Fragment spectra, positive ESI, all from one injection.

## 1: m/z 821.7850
[m/z 59.0605, intensità 100 [C2H7N2+] / m/z 194.0314, intensità 19 / m/z 408.0228, intensità 15 / m/z 587.4086, intensità 17 / m/z 786.2379, intensità 17]
Composition C55H101N2O2+; not identified further. Another ion of the same compound would help confirm this. Estimated probability 0.94.

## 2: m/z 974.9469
[m/z 71.0854, intensità 20 [C5H11+] / m/z 83.0853, intensità 25 [C6H11+] / m/z 85.1009, intensità 16 [C6H13+] / m/z 97.1009, intensità 26 [C7H13+] / m/z 111.1163, intensità 17 [C8H15+] / m/z 563.5381, intensità 22 [C37H71O3+] / m/z 605.5490, intensità 18 [C39H73O4+] / m/z 647.6324, intensità 22 [C43H83O3+] / m/z 675.6623, intensità 56 [C45H87O3+] / m/z 701.6785, intensità 100 [C47H89O3+]]
Tentative composition C63H124NO5+.

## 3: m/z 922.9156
[m/z 71.0855, intensità 32 [C5H11+] / m/z 85.1010, intensità 25 [C6H13+] / m/z 99.1166, intensità 3 / m/z 537.5228, intensità 14 [C35H69O3+] / m/z 551.5036, intensità 13 / m/z 565.5510, intensità 4 [C37H73O3+] / m/z 621.6116, intensità 11 / m/z 649.6462, intensità 100 [C43H85O3+] / m/z 663.6229, intensità 9 / m/z 727.8825, intensità 3]
Formula C59H116O5 ([M+NH4]+), rings plus double bonds: 2. No structure assigned.

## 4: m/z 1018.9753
[m/z 83.0854, intensità 15 [C6H11+] / m/z 191.9009, intensità 12 / m/z 255.7598, intensità 13 / m/z 577.5153, intensità 58 [C37H69O4+] / m/z 605.5458, intensità 52 [C39H73O4+] / m/z 691.6570, intensità 24 [C45H87O4+] / m/z 717.6729, intensità 84 [C47H89O4+] / m/z 719.6890, intensità 100 [C47H91O4+] / m/z 745.6952, intensità 38 [C48H91NO4+•] / m/z 772.3145, intensità 14]
Composition C65H128NO6+; not identified further. Class: Glycerolipids. Estimated probability 0.99.

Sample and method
Organism or sample type: Homo sapiens
MS platform: Thermo Q Exactive Orbitrap
Run details: strain: CWR22res; extract: butanol-methanol 1:1; genotype: empty vector control; material: prostate cancer cells; chromatography: Reversed phase; Acquity CSH C18 (100 x 2.1mm, 1.7um); condition: CWR22res_EV
Study: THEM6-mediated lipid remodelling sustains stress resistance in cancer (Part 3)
